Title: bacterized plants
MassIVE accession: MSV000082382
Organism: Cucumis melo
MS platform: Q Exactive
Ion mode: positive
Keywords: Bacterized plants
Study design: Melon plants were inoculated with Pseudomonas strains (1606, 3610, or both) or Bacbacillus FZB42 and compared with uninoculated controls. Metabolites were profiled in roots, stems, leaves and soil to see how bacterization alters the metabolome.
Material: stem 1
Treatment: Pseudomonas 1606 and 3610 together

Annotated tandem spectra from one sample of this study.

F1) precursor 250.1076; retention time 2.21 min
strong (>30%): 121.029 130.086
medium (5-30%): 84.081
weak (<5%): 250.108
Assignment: Likely formula C13H15NO4 ([M+H]+, ion C13H16NO4+). Confidence 0.98.
Assigned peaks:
- m/z 84.081 C5H10N+
- m/z 121.029 C7H5O2+
- m/z 130.086 C6H12NO2+
- m/z 250.108 C13H16NO4+ precursor
Candidates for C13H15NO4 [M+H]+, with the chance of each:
- 1-(4-hydroxybenzoyl)piperidine-2-carboxylic acid, O=C(O)C1CCCCN1C(=O)c1ccc(O)cc1: 0.12
- 1-(4-hydroxybenzoyl)-2-methylpyrrolidine-2-carboxylic acid, CC1(C(=O)O)CCCN1C(=O)c1ccc(O)cc1: 0.05
- none of these: 0.83

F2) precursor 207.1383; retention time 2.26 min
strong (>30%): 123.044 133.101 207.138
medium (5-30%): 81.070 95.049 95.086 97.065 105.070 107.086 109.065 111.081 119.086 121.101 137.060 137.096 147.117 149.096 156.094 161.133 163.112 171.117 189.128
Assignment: The ion is C13H19O2+. Confidence 1.00.
Assigned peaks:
- m/z 81.070 C6H9+
- m/z 95.049 C6H7O+
- m/z 95.086 C7H11+
- m/z 97.065 C6H9O+
- m/z 105.070 C8H9+
- m/z 107.086 C8H11+
- m/z 109.065 C7H9O+
- m/z 111.081 C7H11O+
- m/z 119.086 C9H11+
- m/z 121.101 C9H13+
- m/z 123.044 C7H7O2+
- m/z 133.101 C10H13+
- m/z 137.060 C8H9O2+
- m/z 137.096 C9H13O+
- m/z 147.117 C11H15+
- m/z 149.096 C10H13O+
- m/z 156.094 C12H12+•
- m/z 161.133 C12H17+
- m/z 163.112 C11H15O+
- m/z 171.117 C13H15+
- m/z 189.128 C13H17O+
- m/z 207.138 C13H19O2+ precursor

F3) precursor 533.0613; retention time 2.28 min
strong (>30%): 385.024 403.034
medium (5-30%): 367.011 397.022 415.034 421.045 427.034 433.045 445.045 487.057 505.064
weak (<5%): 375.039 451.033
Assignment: No annotation.

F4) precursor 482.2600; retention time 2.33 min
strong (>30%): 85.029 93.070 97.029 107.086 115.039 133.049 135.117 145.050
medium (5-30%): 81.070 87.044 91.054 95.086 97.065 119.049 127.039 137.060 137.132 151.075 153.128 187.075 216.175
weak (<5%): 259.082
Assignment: The ion is C21H40NO11+. Class: Prenol lipids. Confidence 1.00.
Assigned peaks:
- m/z 81.070 C6H9+
- m/z 85.029 C4H5O2+
- m/z 87.044 C4H7O2+
- m/z 91.054 C7H7+
- m/z 93.070 C7H9+
- m/z 95.086 C7H11+
- m/z 97.029 C5H5O2+
- m/z 97.065 C6H9O+
- m/z 107.086 C8H11+
- m/z 115.039 C5H7O3+
- m/z 119.049 C8H7O+
- m/z 127.039 C6H7O3+
- m/z 133.049 C5H9O4+
- m/z 135.117 C10H15+
- m/z 137.060 C8H9O2+
- m/z 137.132 C10H17+
- m/z 145.050 C6H9O4+
- m/z 151.075 C9H11O2+
- m/z 153.128 C10H17O+
- m/z 187.075 C12H11O2+
- m/z 216.175 C15H22N+
- m/z 259.082 C11H15O7+

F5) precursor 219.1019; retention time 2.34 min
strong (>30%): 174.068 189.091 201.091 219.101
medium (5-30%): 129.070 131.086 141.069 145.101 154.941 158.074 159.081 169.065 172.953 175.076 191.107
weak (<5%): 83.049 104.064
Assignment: The ion is C13H15O3+. Confidence 1.00.
Assigned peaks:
- m/z 83.049 C5H7O+
- m/z 129.070 C10H9+
- m/z 131.086 C10H11+
- m/z 141.069 C11H9+
- m/z 145.101 C11H13+
- m/z 159.081 C11H11O+
- m/z 169.065 C12H9O+
- m/z 174.068 C11H10O2+•
- m/z 175.076 C11H11O2+
- m/z 189.091 C12H13O2+
- m/z 191.107 C12H15O2+
- m/z 201.091 C13H13O2+
- m/z 219.101 C13H15O3+ precursor

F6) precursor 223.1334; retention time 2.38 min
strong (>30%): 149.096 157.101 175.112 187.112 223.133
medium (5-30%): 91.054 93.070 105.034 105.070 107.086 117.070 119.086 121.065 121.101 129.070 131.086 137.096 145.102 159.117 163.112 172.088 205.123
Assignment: The ion is C13H19O3+. Confidence 1.00.
Assigned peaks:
- m/z 91.054 C7H7+
- m/z 93.070 C7H9+
- m/z 105.034 C7H5O+
- m/z 105.070 C8H9+
- m/z 107.086 C8H11+
- m/z 117.070 C9H9+
- m/z 119.086 C9H11+
- m/z 121.065 C8H9O+
- m/z 121.101 C9H13+
- m/z 129.070 C10H9+
- m/z 131.086 C10H11+
- m/z 137.096 C9H13O+
- m/z 145.102 C11H13+
- m/z 149.096 C10H13O+
- m/z 157.101 C12H13+
- m/z 159.117 C12H15+
- m/z 163.112 C11H15O+
- m/z 175.112 C12H15O+
- m/z 187.112 C13H15O+
- m/z 205.123 C13H17O2+
- m/z 223.133 C13H19O3+ precursor

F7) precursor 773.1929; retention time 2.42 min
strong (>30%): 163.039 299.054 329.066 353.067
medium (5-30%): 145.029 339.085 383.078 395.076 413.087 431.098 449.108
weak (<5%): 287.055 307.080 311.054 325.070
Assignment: Likely formula C36H36O19 ([M+H]+, ion C36H37O19+). Confidence 1.00.
Assigned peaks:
- m/z 145.029 C9H5O2+
- m/z 163.039 C9H7O3+
- m/z 299.054 C16H11O6+
- m/z 329.066 C17H13O7+
- m/z 339.085 C19H15O6+
- m/z 353.067 C19H13O7+
- m/z 383.078 C20H15O8+
- m/z 395.076 C21H15O8+
- m/z 413.087 C21H17O9+
- m/z 431.098 C21H19O10+
- m/z 449.108 C21H21O11+
Candidates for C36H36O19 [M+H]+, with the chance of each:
- O=C(C=Cc1ccc(O)c(O)c1)OCC1OC(OC2C(c3c(O)cc4oc(-c5ccc(O)c(O)c5)cc(=O)c4c3O)OC(CO)C(O)C2O)C(O)C(O)C1O (in silico): 0.14
- O=C(C=Cc1ccc(O)c(O)c1)OCC1OC(Oc2cc3oc(-c4ccc(O)c(O)c4)cc(=O)c3c(O)c2C2OC(CO)C(O)C(O)C2O)C(O)C(O)C1O (in silico): 0.06
- none of these: 0.80

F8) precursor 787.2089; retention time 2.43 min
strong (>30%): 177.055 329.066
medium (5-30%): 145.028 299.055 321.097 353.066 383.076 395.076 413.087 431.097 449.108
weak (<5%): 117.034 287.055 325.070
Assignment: [M+H]+ of C37H38O19: COc1cc(C=CC(=O)OCC2OC(OC3C(c4c(O)cc5oc(-c6ccc(O)c(O)c6)cc(=O)c5c4O)OC(CO)C(O)C3O)C(O)C(O)C2O)ccc1O, or an isomer much like it. Confidence 0.99.
Assigned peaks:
- m/z 145.028 C9H5O2+
- m/z 177.055 C10H9O3+
- m/z 299.055 C16H11O6+
- m/z 321.097 C16H17O7+
- m/z 329.066 C17H13O7+
- m/z 353.066 C19H13O7+
- m/z 383.076 C20H15O8+
- m/z 395.076 C21H15O8+
- m/z 413.087 C21H17O9+
- m/z 431.097 C21H19O10+
- m/z 449.108 C21H21O11+
Candidates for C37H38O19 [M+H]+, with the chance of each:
- COc1cc(C=CC(=O)OCC2OC(OC3C(c4c(O)cc5oc(-c6ccc(O)c(O)c6)cc(=O)c5c4O)OC(CO)C(O)C3O)C(O)C(O)C2O)ccc1O: 0.19
- 7-O-(6-feruoylglucosyl)isoorientin, COc1cc(C=CC(=O)OCC2OC(Oc3cc4oc(-c5ccc(O)c(O)c5)cc(=O)c4c(O)c3C3OC(CO)C(O)C(O)C3O)C(O)C(O)C2O)ccc1O: 0.08
- none of these: 0.73

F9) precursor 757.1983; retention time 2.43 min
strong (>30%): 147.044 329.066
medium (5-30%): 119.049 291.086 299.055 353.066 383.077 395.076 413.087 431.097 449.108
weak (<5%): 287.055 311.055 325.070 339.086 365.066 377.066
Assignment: [M+H]+ of C36H36O18: Isoorientin 2''-[p-coumaroyl-(->6)-glucoside], O=C(C=Cc1ccc(O)cc1)OCC1OC(OC2C(c3c(O)cc4oc(-c5ccc(O)c(O)c5)cc(=O)c4c3O)OC(CO)C(O)C2O)C(O)C(O)C1O, or an isomer much like it. Confidence 0.99.
Assigned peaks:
- m/z 119.049 C8H7O+
- m/z 147.044 C9H7O2+
- m/z 291.086 C15H15O6+
- m/z 299.055 C16H11O6+
- m/z 325.070 C18H13O6+
- m/z 329.066 C17H13O7+
- m/z 353.066 C19H13O7+
- m/z 383.077 C20H15O8+
- m/z 395.076 C21H15O8+
- m/z 413.087 C21H17O9+
- m/z 431.097 C21H19O10+
- m/z 449.108 C21H21O11+
Candidates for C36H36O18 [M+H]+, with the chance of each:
- Isoorientin 2''-[p-coumaroyl-(->6)-glucoside], O=C(C=Cc1ccc(O)cc1)OCC1OC(OC2C(c3c(O)cc4oc(-c5ccc(O)c(O)c5)cc(=O)c4c3O)OC(CO)C(O)C2O)C(O)C(O)C1O: 0.10
- O=C(C=Cc1ccc(O)cc1)OCC1OC(Oc2cc3oc(-c4ccc(O)c(O)c4)cc(=O)c3c(O)c2C2OC(CO)C(O)C(O)C2O)C(O)C(O)C1O (in silico): 0.07
- none of these: 0.83

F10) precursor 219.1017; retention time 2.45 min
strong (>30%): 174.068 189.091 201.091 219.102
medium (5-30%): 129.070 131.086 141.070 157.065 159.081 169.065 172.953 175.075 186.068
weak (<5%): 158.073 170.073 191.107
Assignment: The ion is C13H15O3+. Confidence 1.00.
Assigned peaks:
- m/z 129.070 C10H9+
- m/z 131.086 C10H11+
- m/z 141.070 C11H9+
- m/z 157.065 C11H9O+
- m/z 159.081 C11H11O+
- m/z 169.065 C12H9O+
- m/z 174.068 C11H10O2+•
- m/z 175.075 C11H11O2+
- m/z 186.068 C12H10O2+•
- m/z 189.091 C12H13O2+
- m/z 201.091 C13H13O2+
- m/z 219.102 C13H15O3+ precursor

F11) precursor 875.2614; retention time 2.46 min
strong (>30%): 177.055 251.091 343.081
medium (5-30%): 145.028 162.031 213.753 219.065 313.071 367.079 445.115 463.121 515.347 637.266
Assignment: No annotation.

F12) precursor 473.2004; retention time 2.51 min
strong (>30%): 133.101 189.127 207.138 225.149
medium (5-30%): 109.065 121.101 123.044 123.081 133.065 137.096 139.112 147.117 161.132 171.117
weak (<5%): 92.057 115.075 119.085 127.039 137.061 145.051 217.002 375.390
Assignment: Likely formula C22H32O11 ([M+H]+, ion C22H33O11+). Confidence 0.94.
Assigned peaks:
- m/z 109.065 C7H9O+
- m/z 119.085 C9H11+
- m/z 121.101 C9H13+
- m/z 123.044 C7H7O2+
- m/z 123.081 C8H11O+
- m/z 133.065 C9H9O+
- m/z 133.101 C10H13+
- m/z 137.061 C8H9O2+
- m/z 137.096 C9H13O+
- m/z 139.112 C9H15O+
- m/z 147.117 C11H15+
- m/z 161.132 C12H17+
- m/z 171.117 C13H15+
- m/z 189.127 C13H17O+
- m/z 207.138 C13H19O2+
- m/z 225.149 C13H21O3+

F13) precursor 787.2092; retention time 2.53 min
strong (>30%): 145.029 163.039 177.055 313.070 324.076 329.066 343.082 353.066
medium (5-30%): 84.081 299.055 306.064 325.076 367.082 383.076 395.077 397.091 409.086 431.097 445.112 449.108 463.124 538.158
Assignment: Unknown.

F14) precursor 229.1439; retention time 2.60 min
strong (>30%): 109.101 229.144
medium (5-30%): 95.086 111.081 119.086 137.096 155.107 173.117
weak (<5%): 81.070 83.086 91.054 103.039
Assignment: Likely formula C12H20O4 ([M+H]+, ion C12H21O4+). Confidence 0.92.
Assigned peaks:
- m/z 81.070 C6H9+
- m/z 83.086 C6H11+
- m/z 95.086 C7H11+
- m/z 109.101 C8H13+
- m/z 111.081 C7H11O+
- m/z 119.086 C9H11+
- m/z 137.096 C9H13O+
- m/z 155.107 C9H15O2+
- m/z 173.117 C9H17O3+
- m/z 229.144 C12H21O4+ precursor

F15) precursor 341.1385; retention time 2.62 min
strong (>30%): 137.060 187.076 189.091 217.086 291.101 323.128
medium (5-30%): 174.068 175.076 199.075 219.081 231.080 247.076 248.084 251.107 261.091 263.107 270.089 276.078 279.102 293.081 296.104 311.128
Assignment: The ion is C20H21O5+. Confidence 1.00.
Assigned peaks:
- m/z 137.060 C8H9O2+
- m/z 174.068 C11H10O2+•
- m/z 175.076 C11H11O2+
- m/z 187.076 C12H11O2+
- m/z 189.091 C12H13O2+
- m/z 199.075 C13H11O2+
- m/z 217.086 C13H13O3+
- m/z 219.081 C16H11O+
- m/z 231.080 C17H11O+
- m/z 247.076 C17H11O2+
- m/z 248.084 C17H12O2+•
- m/z 251.107 C17H15O2+
- m/z 261.091 C18H13O2+
- m/z 263.107 C18H15O2+
- m/z 270.089 C16H14O4+•
- m/z 279.102 C18H15O3+
- m/z 291.101 C19H15O3+
- m/z 293.081 C18H13O4+
- m/z 296.104 C18H16O4+•
- m/z 311.128 C19H19O4+
- m/z 323.128 C20H19O4+

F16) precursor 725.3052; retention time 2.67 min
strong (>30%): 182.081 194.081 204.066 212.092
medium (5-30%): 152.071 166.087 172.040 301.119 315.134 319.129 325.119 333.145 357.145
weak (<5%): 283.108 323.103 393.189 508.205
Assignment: Unassigned.

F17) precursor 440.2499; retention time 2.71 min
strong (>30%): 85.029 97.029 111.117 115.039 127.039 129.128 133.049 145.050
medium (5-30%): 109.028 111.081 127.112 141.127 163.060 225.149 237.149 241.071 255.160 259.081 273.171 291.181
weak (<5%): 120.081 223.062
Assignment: Likely formula C19H34O10 ([M+NH4]+, ion C19H38NO10+). Confidence 0.98.
Assigned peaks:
- m/z 85.029 C4H5O2+
- m/z 97.029 C5H5O2+
- m/z 109.028 C6H5O2+
- m/z 111.081 C7H11O+
- m/z 111.117 C8H15+
- m/z 115.039 C5H7O3+
- m/z 127.039 C6H7O3+
- m/z 127.112 C8H15O+
- m/z 129.128 C8H17O+
- m/z 133.049 C5H9O4+
- m/z 141.127 C9H17O+
- m/z 145.050 C6H9O4+
- m/z 163.060 C6H11O5+
- m/z 225.149 C13H21O3+
- m/z 237.149 C14H21O3+
- m/z 241.071 C11H13O6+
- m/z 273.171 C14H25O5+
- m/z 291.181 C14H27O6+

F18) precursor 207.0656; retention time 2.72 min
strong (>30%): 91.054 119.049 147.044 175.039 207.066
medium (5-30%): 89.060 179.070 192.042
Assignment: The ion is C11H11O4+. Confidence 1.00.
Assigned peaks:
- m/z 91.054 C7H7+
- m/z 119.049 C8H7O+
- m/z 147.044 C9H7O2+
- m/z 175.039 C10H7O3+
- m/z 179.070 C10H11O3+
- m/z 207.066 C11H11O4+ precursor

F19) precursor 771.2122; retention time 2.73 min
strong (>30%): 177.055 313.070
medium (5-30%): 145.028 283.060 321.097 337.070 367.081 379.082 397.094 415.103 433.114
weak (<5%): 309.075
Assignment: The ion is C37H39O18+. Confidence 1.00.
Assigned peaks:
- m/z 145.028 C9H5O2+
- m/z 177.055 C10H9O3+
- m/z 283.060 C16H11O5+
- m/z 313.070 C17H13O6+
- m/z 321.097 C16H17O7+
- m/z 337.070 C19H13O6+
- m/z 367.081 C20H15O7+
- m/z 379.082 C21H15O7+
- m/z 397.094 C21H17O8+
- m/z 415.103 C21H19O9+
- m/z 433.114 C21H21O10+

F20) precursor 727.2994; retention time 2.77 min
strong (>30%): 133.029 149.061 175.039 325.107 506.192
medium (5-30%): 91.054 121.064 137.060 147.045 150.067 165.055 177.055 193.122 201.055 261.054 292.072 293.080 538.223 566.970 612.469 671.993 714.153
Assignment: No annotation.

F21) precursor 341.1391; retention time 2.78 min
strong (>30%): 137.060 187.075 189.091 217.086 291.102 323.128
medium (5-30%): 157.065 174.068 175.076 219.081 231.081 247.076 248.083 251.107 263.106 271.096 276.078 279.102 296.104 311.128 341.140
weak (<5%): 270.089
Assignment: The ion is C20H21O5+. Confidence 1.00.
Assigned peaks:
- m/z 137.060 C8H9O2+
- m/z 157.065 C11H9O+
- m/z 174.068 C11H10O2+•
- m/z 175.076 C11H11O2+
- m/z 187.075 C12H11O2+
- m/z 189.091 C12H13O2+
- m/z 217.086 C13H13O3+
- m/z 219.081 C16H11O+
- m/z 231.081 C17H11O+
- m/z 247.076 C17H11O2+
- m/z 248.083 C17H12O2+•
- m/z 251.107 C17H15O2+
- m/z 263.106 C18H15O2+
- m/z 271.096 C16H15O4+
- m/z 279.102 C18H15O3+
- m/z 291.102 C19H15O3+
- m/z 296.104 C18H16O4+•
- m/z 311.128 C19H19O4+
- m/z 323.128 C20H19O4+
- m/z 341.140 C20H21O5+ precursor

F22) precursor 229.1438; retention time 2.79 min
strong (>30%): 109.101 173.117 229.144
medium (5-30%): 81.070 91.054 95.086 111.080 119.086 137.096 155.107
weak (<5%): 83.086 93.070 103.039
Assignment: Likely formula C12H20O4 ([M+H]+, ion C12H21O4+). Confidence 0.92.
Assigned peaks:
- m/z 81.070 C6H9+
- m/z 91.054 C7H7+
- m/z 93.070 C7H9+
- m/z 95.086 C7H11+
- m/z 103.039 C4H7O3+
- m/z 109.101 C8H13+
- m/z 111.080 C7H11O+
- m/z 119.086 C9H11+
- m/z 137.096 C9H13O+
- m/z 155.107 C9H15O2+
- m/z 173.117 C9H17O3+
- m/z 229.144 C12H21O4+ precursor

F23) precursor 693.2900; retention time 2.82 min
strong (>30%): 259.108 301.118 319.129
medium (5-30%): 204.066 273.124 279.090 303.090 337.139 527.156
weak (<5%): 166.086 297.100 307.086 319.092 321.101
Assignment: Unassigned.

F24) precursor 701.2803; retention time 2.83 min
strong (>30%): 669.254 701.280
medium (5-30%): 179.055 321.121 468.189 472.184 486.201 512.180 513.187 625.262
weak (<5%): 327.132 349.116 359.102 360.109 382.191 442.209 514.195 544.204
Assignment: Likely formula C35H42N4O10 ([M+Na]+, ion C35H42N4NaO10+). Confidence 0.95.
Assigned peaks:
- m/z 321.121 C17H18N2NaO3+
- m/z 327.132 C16H20N2NaO4+
- m/z 360.109 C18H18NO7+
- m/z 472.184 C25H27N3NaO5+
- m/z 512.180 C27H27N3NaO6+
- m/z 514.195 C27H29N3NaO6+
- m/z 625.262 C33H38N4NaO7+
- m/z 669.254 C34H38N4NaO9+
- m/z 701.280 C35H42N4NaO10+ precursor
Candidates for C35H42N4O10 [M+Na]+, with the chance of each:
- Hv-NCC-1, COC(=O)C1C(=O)c2c([nH]c(Cc3[nH]c(C=O)c(C)c3CCO)c2C)C1c1[nH]c(CC2NC(=O)C(C(O)CO)=C2C)c(C)c1CCC(=O)O: 0.40
- none of these: 0.60

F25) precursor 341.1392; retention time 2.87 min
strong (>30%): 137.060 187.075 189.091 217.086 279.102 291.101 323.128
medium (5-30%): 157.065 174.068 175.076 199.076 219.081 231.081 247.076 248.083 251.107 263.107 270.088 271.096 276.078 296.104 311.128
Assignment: The ion is C20H21O5+. Confidence 1.00.
Assigned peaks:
- m/z 137.060 C8H9O2+
- m/z 157.065 C11H9O+
- m/z 174.068 C11H10O2+•
- m/z 175.076 C11H11O2+
- m/z 187.075 C12H11O2+
- m/z 189.091 C12H13O2+
- m/z 199.076 C13H11O2+
- m/z 217.086 C13H13O3+
- m/z 219.081 C16H11O+
- m/z 231.081 C17H11O+
- m/z 247.076 C17H11O2+
- m/z 248.083 C17H12O2+•
- m/z 251.107 C17H15O2+
- m/z 263.107 C18H15O2+
- m/z 270.088 C16H14O4+•
- m/z 271.096 C16H15O4+
- m/z 276.078 C18H12O3+•
- m/z 279.102 C18H15O3+
- m/z 291.101 C19H15O3+
- m/z 296.104 C18H16O4+•
- m/z 311.128 C19H19O4+
- m/z 323.128 C20H19O4+
